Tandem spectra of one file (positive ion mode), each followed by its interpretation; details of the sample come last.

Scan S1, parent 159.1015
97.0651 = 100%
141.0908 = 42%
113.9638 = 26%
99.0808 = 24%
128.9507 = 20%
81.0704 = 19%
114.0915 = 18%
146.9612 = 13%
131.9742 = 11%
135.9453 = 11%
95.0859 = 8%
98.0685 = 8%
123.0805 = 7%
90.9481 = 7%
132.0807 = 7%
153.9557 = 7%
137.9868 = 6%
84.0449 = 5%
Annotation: C8H15O3+; most likely C8H14O3 as [M+H]+. No structure assigned. tR 1.1 min.
Assigned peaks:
  81.0704 = C6H9+ loss of C2H6O3
  95.0859 = C7H11+ loss of CH2O2 + H2O
  97.0651 = C6H9O+ loss of C2H6O2
  99.0808 = C6H11O+ loss of C2H4O2
  141.0908 = C8H13O2+ loss of H2O

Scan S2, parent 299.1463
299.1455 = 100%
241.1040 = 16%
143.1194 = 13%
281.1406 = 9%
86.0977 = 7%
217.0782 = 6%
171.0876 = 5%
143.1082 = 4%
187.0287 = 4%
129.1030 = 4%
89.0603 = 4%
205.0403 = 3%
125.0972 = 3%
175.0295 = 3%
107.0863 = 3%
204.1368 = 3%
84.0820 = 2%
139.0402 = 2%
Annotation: Unknown. tR 1.0 min.

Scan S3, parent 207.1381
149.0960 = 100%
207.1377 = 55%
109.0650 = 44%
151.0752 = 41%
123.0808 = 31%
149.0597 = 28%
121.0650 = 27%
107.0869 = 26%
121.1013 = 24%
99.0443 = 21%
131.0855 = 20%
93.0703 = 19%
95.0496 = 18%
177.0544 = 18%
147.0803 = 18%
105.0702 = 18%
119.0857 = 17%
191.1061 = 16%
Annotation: C13H19O2+; most likely C13H18O2 as [M+H]+. No structure assigned. tR 1.5 min.
Assigned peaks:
  93.0703 = C7H9+ loss of C6H10O2
  95.0496 = C6H7O+ loss of C7H12O
  99.0443 = C5H7O2+ loss of C8H12
  105.0702 = C8H9+ loss of C5H10O2
  109.0650 = C7H9O+ loss of C6H10O
  119.0857 = C9H11+ loss of C4H8O2
  121.0650 = C8H9O+ loss of C5H10O
  121.1013 = C9H13+ loss of C4H6O2
  131.0855 = C10H11+ loss of C3H8O2
  147.0803 = C10H11O+ loss of C3H8O
  149.0597 = C9H9O2+ loss of C4H10
  149.0960 = C10H13O+ loss of C3H6O
  151.0752 = C9H11O2+ loss of C4H8
  191.1061 = C12H15O2+ loss of CH4
  207.1377 = C13H19O2+ precursor

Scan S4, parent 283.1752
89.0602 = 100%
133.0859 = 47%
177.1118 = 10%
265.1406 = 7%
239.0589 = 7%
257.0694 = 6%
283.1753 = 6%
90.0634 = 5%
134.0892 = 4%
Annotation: C12H26O7, seen as [M+H]+. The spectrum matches Hexaethylene glycol, OCCOCCOCCOCCOCCOCCO (MSI level 2). tR 1.6 min.
Assigned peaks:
  89.0602 = C4H9O2+ (*CCOCCO)
  133.0859 = C6H13O3+ (*CCOCCOCCO)
  177.1118 = C8H17O4+ (*CCOCCOCCOCCO)
  283.1753 = C12H27O7+ precursor

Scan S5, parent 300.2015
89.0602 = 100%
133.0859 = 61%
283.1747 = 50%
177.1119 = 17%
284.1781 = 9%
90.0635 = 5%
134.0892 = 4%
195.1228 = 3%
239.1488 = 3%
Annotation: Best structure, with high confidence: Hexaethylene glycol, OCCOCCOCCOCCOCCOCCO (C12H26O7, [M+NH4]+). Class: Organooxygen compounds. tR 1.6 min.
Assigned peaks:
  89.0602 = C4H9O2+ (*CCOCCO)
  133.0859 = C6H13O3+ (*CCOCCOCCO)
  283.1747 = C12H27O7+ loss of NH3
Ranked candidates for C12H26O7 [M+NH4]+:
  Hexaethylene glycol, OCCOCCOCCOCCOCCOCCO (0.94)
  none of these (0.06)

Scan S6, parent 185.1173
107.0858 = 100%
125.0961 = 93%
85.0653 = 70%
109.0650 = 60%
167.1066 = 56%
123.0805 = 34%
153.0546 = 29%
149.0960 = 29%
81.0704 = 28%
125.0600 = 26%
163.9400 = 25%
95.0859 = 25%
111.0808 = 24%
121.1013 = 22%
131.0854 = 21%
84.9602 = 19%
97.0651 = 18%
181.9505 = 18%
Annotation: Ion formula C10H17O3+; adduct and structure open. tR 1.4 min.
Assigned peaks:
  81.0704 = C6H9+ loss of C4H8O3
  85.0653 = C5H9O+ loss of C5H8O2
  95.0859 = C7H11+ loss of C3H6O3
  97.0651 = C6H9O+ loss of C4H8O2
  107.0858 = C8H11+ loss of C2H6O3
  109.0650 = C7H9O+ loss of C3H8O2
  111.0808 = C7H11O+ loss of C3H6O2
  121.1013 = C9H13+ loss of CH2O2 + H2O
  125.0600 = C7H9O2+ loss of C3H8O
  131.0854 = C10H11+ loss of 3 H2O
  149.0960 = C10H13O+ loss of 2 H2O
  167.1066 = C10H15O2+ loss of H2O

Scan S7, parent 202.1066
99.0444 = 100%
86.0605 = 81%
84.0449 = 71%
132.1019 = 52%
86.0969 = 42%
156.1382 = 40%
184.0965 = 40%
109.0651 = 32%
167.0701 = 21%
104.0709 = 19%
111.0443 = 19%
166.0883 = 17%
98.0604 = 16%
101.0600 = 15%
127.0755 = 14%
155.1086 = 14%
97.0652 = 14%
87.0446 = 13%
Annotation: Ion formula C9H16NO4+; adduct and structure open. Possibly formed in the source. tR 0.8 min.
Assigned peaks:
  84.0449 = C4H6NO+ loss of C5H10O3
  86.0605 = C4H8NO+ loss of C5H8O3
  86.0969 = C5H12N+ loss of C4H4O4
  87.0446 = C4H7O2+ loss of C5H9NO2
  97.0652 = C6H9O+ loss of C3H7NO3
  98.0604 = C5H8NO+ loss of C4H8O3
  99.0444 = C5H7O2+ loss of C4H9NO2
  101.0600 = C5H9O2+ loss of C4H7NO2
  104.0709 = C4H10NO2+ loss of C5H6O2
  109.0651 = C7H9O+ loss of C2H7NO3
  111.0443 = C6H7O2+ loss of C3H9NO2
  127.0755 = C7H11O2+ loss of C2H5NO2
  132.1019 = C6H14NO2+ loss of C3H2O2
  167.0701 = C9H11O3+ loss of H2O + NH3
  184.0965 = C9H14NO3+ loss of H2O

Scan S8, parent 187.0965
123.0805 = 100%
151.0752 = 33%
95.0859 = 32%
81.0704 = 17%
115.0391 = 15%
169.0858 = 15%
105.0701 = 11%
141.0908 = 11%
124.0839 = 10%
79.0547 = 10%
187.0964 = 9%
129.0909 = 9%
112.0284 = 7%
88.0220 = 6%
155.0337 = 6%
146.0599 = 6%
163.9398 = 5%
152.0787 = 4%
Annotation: C9H15O4+; most likely C9H14O4 as [M+H]+. No structure assigned. tR 1.6 min.
Assigned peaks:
  79.0547 = C6H7+ loss of C3H8O4
  81.0704 = C6H9+ loss of C3H6O4
  95.0859 = C7H11+ loss of C2H4O4
  105.0701 = C8H9+ loss of CH6O4
  115.0391 = C5H7O3+ loss of C4H8O
  129.0909 = C7H13O2+ loss of C2H2O2
  141.0908 = C8H13O2+ loss of CH2O2
  151.0752 = C9H11O2+ loss of 2 H2O
  169.0858 = C9H13O3+ loss of H2O
  187.0964 = C9H15O4+ precursor

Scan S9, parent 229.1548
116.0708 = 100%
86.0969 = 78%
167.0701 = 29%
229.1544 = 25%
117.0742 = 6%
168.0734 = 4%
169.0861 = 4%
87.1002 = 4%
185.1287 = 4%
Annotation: C11H21N2O3+; most likely C11H20N2O3 as [M+H]+. No structure assigned. Class: Carboxylic acids and derivatives. tR 0.8 min.
Assigned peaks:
  86.0969 = C5H12N+ loss of C6H9NO3
  116.0708 = C5H10NO2+ loss of C6H11NO
  229.1544 = C11H21N2O3+ precursor
Ranked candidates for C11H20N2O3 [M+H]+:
  Leucylproline, CC(C)CC(N)C(=O)N1CCCC1C(=O)O (0.09)
  H-Ile-Pro-OH, CCC(C)C(N)C(=O)N1CCCC1C(=O)O (0.03)
  none of these (0.88)

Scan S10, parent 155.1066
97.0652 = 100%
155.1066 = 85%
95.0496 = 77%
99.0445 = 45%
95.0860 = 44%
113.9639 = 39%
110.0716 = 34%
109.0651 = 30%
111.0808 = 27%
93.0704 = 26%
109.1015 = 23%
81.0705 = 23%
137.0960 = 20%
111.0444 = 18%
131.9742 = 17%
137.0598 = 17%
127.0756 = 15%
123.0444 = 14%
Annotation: Ion formula C9H15O2+; adduct and structure open. tR 1.3 min.
Assigned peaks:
  81.0705 = C6H9+ loss of C3H6O2
  93.0704 = C7H9+ loss of C2H6O2
  95.0496 = C6H7O+ loss of C3H8O
  95.0860 = C7H11+ loss of C2H4O2
  97.0652 = C6H9O+ loss of C3H6O
  99.0445 = C5H7O2+ loss of C4H8
  109.0651 = C7H9O+ loss of C2H6O
  109.1015 = C8H13+ loss of CH2O2
  111.0444 = C6H7O2+ loss of C3H8
  111.0808 = C7H11O+ loss of C2H4O
  127.0756 = C7H11O2+ loss of C2H4
  137.0960 = C9H13O+ loss of H2O
  155.1066 = C9H15O2+ precursor

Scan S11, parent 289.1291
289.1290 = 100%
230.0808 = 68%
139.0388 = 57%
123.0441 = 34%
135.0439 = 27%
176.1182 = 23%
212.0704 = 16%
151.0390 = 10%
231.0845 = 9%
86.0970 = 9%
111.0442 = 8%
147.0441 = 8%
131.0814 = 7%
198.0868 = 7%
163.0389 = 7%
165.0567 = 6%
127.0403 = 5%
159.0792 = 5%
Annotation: C14H17N4O3+; most likely C14H16N4O3 as [M+H]+. No structure assigned. tR 0.8 min.
Assigned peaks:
  86.0970 = C5H12N+
  111.0442 = C6H7O2+ loss of C8H10N4O
  123.0441 = C7H7O2+ loss of C7H10N4O
  131.0814 = C5H11N2O2+ loss of C9H6N2O
  135.0439 = C8H7O2+ loss of C6H10N4O
  139.0388 = C7H7O3+ loss of C7H10N4
  147.0441 = C9H7O2+ loss of C5H10N4O
  151.0390 = C8H7O3+ loss of C6H10N4
  163.0389 = C9H7O3+ loss of C5H10N4
  176.1182 = C10H14N3+ loss of C4H3NO3
  198.0868 = C8H12N3O3+ loss of C6H5N
  212.0704 = C13H10NO2+ loss of CH7N3O
  230.0808 = C13H12NO3+ loss of CH5N3
  289.1290 = C14H17N4O3+ precursor

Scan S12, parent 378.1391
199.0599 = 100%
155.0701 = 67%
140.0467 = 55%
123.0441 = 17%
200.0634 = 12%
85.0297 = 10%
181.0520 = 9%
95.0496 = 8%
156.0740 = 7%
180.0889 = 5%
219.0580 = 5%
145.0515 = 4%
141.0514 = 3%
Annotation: Glucosyringic acid, COc1cc(C(=O)O)cc(OC)c1OC1OC(CO)C(O)C(O)C1O or a close isomer (C15H20O10, [M+NH4]+). Class: Tannins. tR 1.0 min.
Assigned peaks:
  95.0496 = C6H7O+
  123.0441 = C7H7O2+
  140.0467 = C7H8O3+•
  155.0701 = C8H11O3+
  199.0599 = C9H11O5+ loss of C6H13NO5
Ranked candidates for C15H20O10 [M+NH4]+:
  Glucosyringic acid, COc1cc(C(=O)O)cc(OC)c1OC1OC(CO)C(O)C(O)C1O (0.40)
  Benzoic acid + 1O, 2MeO, O-Hex, COc1cc(C(=O)OC2OC(CO)C(O)C(O)C2O)cc(OC)c1O (0.12)
  none of these (0.48)

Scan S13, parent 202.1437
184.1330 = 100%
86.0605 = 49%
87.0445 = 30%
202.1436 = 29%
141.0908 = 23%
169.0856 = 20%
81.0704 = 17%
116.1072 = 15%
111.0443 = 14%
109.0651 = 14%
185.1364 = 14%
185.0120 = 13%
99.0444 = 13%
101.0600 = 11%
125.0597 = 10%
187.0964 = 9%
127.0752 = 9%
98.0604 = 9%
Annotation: C10H20NO3+; most likely C10H19NO3 as [M+H]+. No structure assigned. tR 0.9 min.
Assigned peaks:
  81.0704 = C6H9+ loss of C4H11NO3
  86.0605 = C4H8NO+ loss of C6H12O2
  87.0445 = C4H7O2+ loss of C6H13NO
  98.0604 = C5H8NO+ loss of C5H12O2
  99.0444 = C5H7O2+ loss of C5H13NO
  101.0600 = C5H9O2+ loss of C5H11NO
  109.0651 = C7H9O+ loss of C3H11NO2
  111.0443 = C6H7O2+ loss of C4H13NO
  116.1072 = C6H14NO+ loss of C4H6O2
  125.0597 = C7H9O2+ loss of C3H11NO
  127.0752 = C7H11O2+ loss of C3H9NO
  141.0908 = C8H13O2+ loss of C2H7NO
  184.1330 = C10H18NO2+ loss of H2O
  202.1436 = C10H20NO3+ precursor

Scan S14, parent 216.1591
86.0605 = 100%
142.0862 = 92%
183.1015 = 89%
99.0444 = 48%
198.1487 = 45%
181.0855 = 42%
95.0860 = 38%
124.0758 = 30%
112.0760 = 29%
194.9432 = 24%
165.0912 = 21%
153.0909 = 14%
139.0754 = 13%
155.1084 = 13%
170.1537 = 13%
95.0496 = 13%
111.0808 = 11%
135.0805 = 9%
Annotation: C11H22NO3+; most likely C11H21NO3 as [M+H]+. No structure assigned. tR 1.4 min.
Assigned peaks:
  86.0605 = C4H8NO+ loss of C7H14O2
  95.0496 = C6H7O+ loss of C5H15NO2
  95.0860 = C7H11+ loss of C4H11NO3
  99.0444 = C5H7O2+ loss of C6H15NO
  111.0808 = C7H11O+ loss of C4H11NO2
  112.0760 = C6H10NO+ loss of C5H12O2
  135.0805 = C9H11O+ loss of C2H11NO2
  139.0754 = C8H11O2+ loss of C3H11NO
  142.0862 = C7H12NO2+ loss of C4H10O
  153.0909 = C9H13O2+ loss of C2H9NO
  170.1537 = C10H20NO+ loss of CH2O2
  198.1487 = C11H20NO2+ loss of H2O

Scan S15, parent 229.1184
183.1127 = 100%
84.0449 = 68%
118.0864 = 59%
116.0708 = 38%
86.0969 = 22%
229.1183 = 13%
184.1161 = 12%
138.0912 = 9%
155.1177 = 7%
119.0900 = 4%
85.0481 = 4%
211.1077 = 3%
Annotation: Putatively Pyroglutamylvaline (C10H16N2O4, [M+H]+): CC(C)C(NC(=O)C1CCC(=O)N1)C(=O)O. Compound class: Carboxylic acids and derivatives. tR 1.0 min.
Assigned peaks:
  84.0449 = C4H6NO+ (*C1CCC(=O)N1)
  86.0969 = C5H12N+ loss of C5H5NO4
  116.0708 = C5H10NO2+ loss of C5H7NO2
  118.0864 = C5H12NO2+ loss of C5H5NO2
  138.0912 = C8H12NO+ loss of C2H5NO3
  155.1177 = C8H15N2O+ loss of C2H2O3
  183.1127 = C9H15N2O2+ loss of CH2O2
  211.1077 = C10H15N2O3+ loss of H2O
  229.1183 = C10H17N2O4+ precursor

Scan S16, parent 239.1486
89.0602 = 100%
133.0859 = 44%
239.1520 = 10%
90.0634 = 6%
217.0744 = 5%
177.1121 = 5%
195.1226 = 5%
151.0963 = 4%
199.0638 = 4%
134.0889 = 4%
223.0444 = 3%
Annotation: Ion formula C10H23O6+; adduct and structure open. Class: Organooxygen compounds. Possibly formed in the source. tR 1.0 min.
Assigned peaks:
  89.0602 = C4H9O2+ loss of C6H14O4
  133.0859 = C6H13O3+ loss of C4H10O3
  151.0963 = C6H15O4+ loss of C4H8O2
  177.1121 = C8H17O4+ loss of C2H6O2
  195.1226 = C8H19O5+ loss of C2H4O

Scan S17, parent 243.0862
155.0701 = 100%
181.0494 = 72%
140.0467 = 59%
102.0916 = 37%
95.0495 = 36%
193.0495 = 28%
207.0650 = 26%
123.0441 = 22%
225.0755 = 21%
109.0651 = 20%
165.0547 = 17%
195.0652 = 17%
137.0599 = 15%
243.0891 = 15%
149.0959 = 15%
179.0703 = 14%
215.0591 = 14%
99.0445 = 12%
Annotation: C11H15O6+; most likely C11H14O6 as [M+H]+. No structure assigned. Class: Organooxygen compounds. tR 1.4 min.
Assigned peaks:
  95.0495 = C6H7O+ loss of C5H8O5
  99.0445 = C5H7O2+ loss of C6H8O4
  109.0651 = C7H9O+ loss of C4H6O5
  123.0441 = C7H7O2+ loss of C4H8O4
  137.0599 = C8H9O2+ loss of C3H6O4
  140.0467 = C7H8O3+•
  155.0701 = C8H11O3+ loss of C3H4O3
  165.0547 = C9H9O3+ loss of C2H6O3
  179.0703 = C10H11O3+ loss of CH2O2 + H2O
  181.0494 = C9H9O4+ loss of C2H6O2
  193.0495 = C10H9O4+ loss of CH6O2
  195.0652 = C10H11O4+ loss of CH4O2
  207.0650 = C11H11O4+ loss of 2 H2O
  225.0755 = C11H13O5+ loss of H2O
  243.0891 = C11H15O6+ precursor
Ranked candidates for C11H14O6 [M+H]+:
  2,3-dihydroxy-1-(4-hydroxy-3,5-dimethoxyphenyl)propan-1-one, COc1cc(C(=O)C(O)CO)cc(OC)c1O (0.48)
  methyl 2-hydroxy-2-(4-hydroxy-3,5-dimethoxyphenyl)acetate, COC(=O)C(O)c1cc(OC)c(O)c(OC)c1 (0.04)
  none of these (0.48)

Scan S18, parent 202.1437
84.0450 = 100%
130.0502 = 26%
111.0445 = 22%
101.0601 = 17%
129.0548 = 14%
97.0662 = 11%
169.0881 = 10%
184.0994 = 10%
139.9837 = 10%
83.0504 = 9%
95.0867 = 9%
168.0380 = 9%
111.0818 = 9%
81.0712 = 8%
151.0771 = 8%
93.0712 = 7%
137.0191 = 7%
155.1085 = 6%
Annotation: Ion formula C10H20NO3+; adduct and structure open. tR 1.3 min.
Assigned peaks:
  84.0450 = C4H6NO+ loss of C6H14O2
  101.0601 = C5H9O2+ loss of C5H11NO
  111.0445 = C6H7O2+ loss of C4H13NO
  129.0548 = C6H9O3+ loss of C4H11N
  130.0502 = C5H8NO3+ loss of C5H12

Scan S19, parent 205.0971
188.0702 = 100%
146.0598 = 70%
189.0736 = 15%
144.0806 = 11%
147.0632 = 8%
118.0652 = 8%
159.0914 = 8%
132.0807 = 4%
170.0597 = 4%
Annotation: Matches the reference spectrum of Tryptophan. Formula C11H12N2O2, ion [M+H]+, structure NC(Cc1c[nH]c2ccccc12)C(=O)O. The isomer O=C(O)CNCc1c[nH]c2ccccc12 fits about as well. Class: Organoheterocyclic compounds / Indoles and derivatives. tR 1.1 min.
Assigned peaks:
  118.0652 = C8H8N+ loss of C3H5NO2
  132.0807 = C9H10N+ loss of C2H3NO2
  144.0806 = C10H10N+ loss of CH3NO2
  146.0598 = C9H8NO+ loss of C2H5NO
  159.0914 = C10H11N2+ loss of CH2O2
  170.0597 = C11H8NO+ loss of H2O + NH3
  188.0702 = C11H10NO2+ loss of NH3

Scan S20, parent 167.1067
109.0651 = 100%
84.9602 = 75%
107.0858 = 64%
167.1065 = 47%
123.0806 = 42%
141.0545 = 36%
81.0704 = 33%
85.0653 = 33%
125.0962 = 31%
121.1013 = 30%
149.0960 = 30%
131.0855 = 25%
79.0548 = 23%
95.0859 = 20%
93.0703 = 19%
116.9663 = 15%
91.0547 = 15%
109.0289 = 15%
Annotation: C10H15O2+; most likely C10H14O2 as [M+H]+. No structure assigned. tR 1.4 min.
Assigned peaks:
  79.0548 = C6H7+ loss of C4H8O2
  81.0704 = C6H9+ loss of C4H6O2
  85.0653 = C5H9O+ loss of C5H6O
  91.0547 = C7H7+ loss of C3H8O2
  93.0703 = C7H9+ loss of C3H6O2
  95.0859 = C7H11+ loss of C3H4O2
  107.0858 = C8H11+ loss of C2H4O2
  109.0289 = C6H5O2+ loss of C4H10
  109.0651 = C7H9O+ loss of C3H6O
  121.1013 = C9H13+ loss of CH2O2
  131.0855 = C10H11+ loss of 2 H2O
  149.0960 = C10H13O+ loss of H2O
  167.1065 = C10H15O2+ precursor

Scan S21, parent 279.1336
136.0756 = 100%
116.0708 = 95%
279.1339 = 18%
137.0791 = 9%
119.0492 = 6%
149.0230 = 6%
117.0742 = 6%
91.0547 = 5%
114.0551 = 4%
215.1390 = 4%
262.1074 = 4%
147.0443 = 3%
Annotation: Neutral formula C14H18N2O4 ([M+H]+); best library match tyrosyl-proline, SMILES NC(Cc1ccc(O)cc1)C(=O)N1CCCC1C(=O)O. tR 0.7 min.
Assigned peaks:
  91.0547 = C7H7+ benzyl/tropylium
  114.0551 = C5H8NO2+ (*N1CCCC1C(=O)O)
  116.0708 = C5H10NO2+ (*N1CCCC1C(=O)O)
  119.0492 = C8H7O+ loss of C6H12N2O3
  136.0756 = C8H10NO+ tyrosine immonium
  147.0443 = C9H7O2+ loss of C5H12N2O2
  149.0230 = C8H5O3+ loss of C6H14N2O
  262.1074 = C14H16NO4+ loss of NH3
  279.1339 = C14H19N2O4+ precursor

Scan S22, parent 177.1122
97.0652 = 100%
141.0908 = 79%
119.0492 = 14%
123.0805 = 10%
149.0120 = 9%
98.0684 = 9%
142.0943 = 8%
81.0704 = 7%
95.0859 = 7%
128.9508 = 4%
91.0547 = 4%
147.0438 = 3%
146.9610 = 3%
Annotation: C8H17O4+; most likely C8H16O4 as [M+H]+. No structure assigned. tR 0.7 min.
Assigned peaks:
  81.0704 = C6H9+ loss of C2H8O4
  95.0859 = C7H11+ loss of CH6O4
  97.0652 = C6H9O+ loss of C2H8O3
  141.0908 = C8H13O2+ loss of 2 H2O
Ranked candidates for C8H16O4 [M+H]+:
  CC(O)C1(O)CCC(O)OC1C (in silico) (0.18)
  2,3-Dihydropyrenophorolic acid, CC(O)CCC(O)CCC(=O)O (0.04)
  none of these (0.78)

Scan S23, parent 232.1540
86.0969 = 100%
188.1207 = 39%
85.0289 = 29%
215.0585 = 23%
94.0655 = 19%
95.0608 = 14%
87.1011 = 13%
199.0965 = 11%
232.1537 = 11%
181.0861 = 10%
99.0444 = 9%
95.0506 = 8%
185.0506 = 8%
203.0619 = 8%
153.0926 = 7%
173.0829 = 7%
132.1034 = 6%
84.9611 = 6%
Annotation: Ion formula C11H22NO4+; adduct and structure open. tR 0.8 min.
Assigned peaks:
  85.0289 = C4H5O2+ loss of C7H17NO2
  86.0969 = C5H12N+ loss of C6H10O4
  94.0655 = C6H8N+ loss of C5H14O4
  99.0444 = C5H7O2+ loss of C6H15NO2
  232.1537 = C11H22NO4+ precursor

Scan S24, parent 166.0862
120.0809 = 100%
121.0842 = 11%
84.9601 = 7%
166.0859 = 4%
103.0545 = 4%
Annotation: Ion formula C9H12NO2+; adduct and structure open. Possibly formed in the source. tR 0.7 min.
Assigned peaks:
  120.0809 = C8H10N+ loss of CH2O2
  166.0859 = C9H12NO2+ precursor

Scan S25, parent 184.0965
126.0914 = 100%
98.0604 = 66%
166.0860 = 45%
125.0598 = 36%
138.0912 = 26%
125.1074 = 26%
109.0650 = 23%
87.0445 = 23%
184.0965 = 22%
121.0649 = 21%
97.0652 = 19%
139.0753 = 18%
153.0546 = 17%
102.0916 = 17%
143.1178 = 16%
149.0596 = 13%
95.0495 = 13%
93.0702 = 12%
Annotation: Ion formula C9H14NO3+; adduct and structure open. tR 0.8 min.
Assigned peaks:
  87.0445 = C4H7O2+ loss of C5H7NO
  93.0702 = C7H9+ loss of C2H5NO3
  95.0495 = C6H7O+ loss of C3H7NO2
  97.0652 = C6H9O+ loss of C3H5NO2
  98.0604 = C5H8NO+ loss of C4H6O2
  102.0916 = C5H12NO+ loss of C4H2O2
  109.0650 = C7H9O+ loss of C2H5NO2
  121.0649 = C8H9O+ loss of CH5NO2
  125.0598 = C7H9O2+ loss of C2H5NO
  126.0914 = C7H12NO+ loss of C2H2O2
  138.0912 = C8H12NO+ loss of CH2O2
  139.0753 = C8H11O2+ loss of CH3NO
  149.0596 = C9H9O2+ loss of H2O + NH3
  153.0546 = C8H9O3+ loss of CH5N
  166.0860 = C9H12NO2+ loss of H2O
  184.0965 = C9H14NO3+ precursor

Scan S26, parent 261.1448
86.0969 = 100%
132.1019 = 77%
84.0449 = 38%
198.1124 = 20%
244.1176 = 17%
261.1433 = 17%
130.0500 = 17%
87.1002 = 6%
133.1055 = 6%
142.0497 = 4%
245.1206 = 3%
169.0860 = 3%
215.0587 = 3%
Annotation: Putatively gamma-Glutamylleucine (C11H20N2O5, [M+H]+): CC(C)CC(NC(=O)CCC(N)C(=O)O)C(=O)O Regioisomers cannot be ruled out by MS2. Belongs to Carboxylic acids and derivatives. tR 1.2 min.
Assigned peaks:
  84.0449 = C4H6NO+ loss of C7H15NO4
  86.0969 = C5H12N+ loss of C6H9NO5
  130.0500 = C5H8NO3+ loss of C6H13NO2
  132.1019 = C6H14NO2+ loss of C5H7NO3
  142.0497 = C6H8NO3+ loss of C5H13NO2
  169.0860 = C9H13O3+ loss of C2H8N2O2
  198.1124 = C10H16NO3+ loss of CH5NO2
  244.1176 = C11H18NO5+ loss of NH3
  261.1433 = C11H21N2O5+ precursor

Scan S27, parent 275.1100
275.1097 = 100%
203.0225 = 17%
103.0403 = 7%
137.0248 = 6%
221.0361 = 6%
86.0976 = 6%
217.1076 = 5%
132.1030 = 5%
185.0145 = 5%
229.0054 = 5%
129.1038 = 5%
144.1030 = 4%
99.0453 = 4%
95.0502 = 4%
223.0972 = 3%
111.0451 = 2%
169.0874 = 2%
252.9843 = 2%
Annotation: Not annotated. tR 0.9 min.

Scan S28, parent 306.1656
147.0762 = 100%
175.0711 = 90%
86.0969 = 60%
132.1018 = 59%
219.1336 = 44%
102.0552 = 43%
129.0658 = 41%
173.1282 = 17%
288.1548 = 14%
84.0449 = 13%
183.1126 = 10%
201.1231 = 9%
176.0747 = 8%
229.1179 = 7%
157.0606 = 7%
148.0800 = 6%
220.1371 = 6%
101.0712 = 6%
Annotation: C12H24N3O6+; most likely C12H23N3O6 as [M+H]+. No structure assigned. Class: Polypeptides. tR 0.7 min.
Assigned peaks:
  84.0449 = C4H6NO+
  86.0969 = C5H12N+
  101.0712 = C4H9N2O+
  102.0552 = C4H8NO2+
  129.0658 = C5H9N2O2+ loss of C7H15NO4
  132.1018 = C6H14NO2+ loss of C6H10N2O4
  147.0762 = C5H11N2O3+ loss of C7H13NO3
  157.0606 = C6H9N2O3+ loss of C6H15NO3
  173.1282 = C8H17N2O2+ loss of C4H7NO4
  175.0711 = C6H11N2O4+ loss of C6H13NO2
  183.1126 = C9H15N2O2+ loss of C3H9NO4
  201.1231 = C9H17N2O3+ loss of C3H7NO3
  219.1336 = C9H19N2O4+ loss of C3H5NO2
  229.1179 = C10H17N2O4+ loss of C2H7NO2
  288.1548 = C12H22N3O5+ loss of H2O
Ranked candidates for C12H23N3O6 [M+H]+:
  Ser-Ser-Leu, CC(C)CC(NC(=O)C(CO)NC(=O)C(N)CO)C(=O)O (0.49)
  Ser-Ser-Ile, CCC(C)C(NC(=O)C(CO)NC(=O)C(N)CO)C(=O)O (0.10)
  none of these (0.41)

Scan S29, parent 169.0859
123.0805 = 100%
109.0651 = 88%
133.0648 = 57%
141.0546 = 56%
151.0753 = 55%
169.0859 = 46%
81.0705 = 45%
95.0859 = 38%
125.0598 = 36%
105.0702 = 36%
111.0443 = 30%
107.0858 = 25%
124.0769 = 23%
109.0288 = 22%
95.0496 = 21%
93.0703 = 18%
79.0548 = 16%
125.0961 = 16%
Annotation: Ion formula C9H13O3+; adduct and structure open. tR 1.2 min.
Assigned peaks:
  79.0548 = C6H7+ loss of C3H6O3
  81.0705 = C6H9+ loss of C3H4O3
  93.0703 = C7H9+ loss of C2H4O3
  95.0496 = C6H7O+ loss of C3H6O2
  95.0859 = C7H11+ loss of C2H2O3
  105.0702 = C8H9+ loss of CH2O2 + H2O
  107.0858 = C8H11+ loss of CH2O3
  109.0288 = C6H5O2+ loss of C3H8O
  109.0651 = C7H9O+ loss of C2H4O2
  111.0443 = C6H7O2+ loss of C3H6O
  125.0598 = C7H9O2+ loss of C2H4O
  133.0648 = C9H9O+ loss of 2 H2O
  141.0546 = C7H9O3+ loss of C2H4
  151.0753 = C9H11O2+ loss of H2O
  169.0859 = C9H13O3+ precursor

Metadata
Listed for the study as a whole: Homo sapiens, environmental samples
Acquired on: Orbitrap (Q-Exactive)
Preparation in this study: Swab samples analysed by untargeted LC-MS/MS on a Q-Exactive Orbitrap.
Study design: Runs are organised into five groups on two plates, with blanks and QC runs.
Material: swab
Accession: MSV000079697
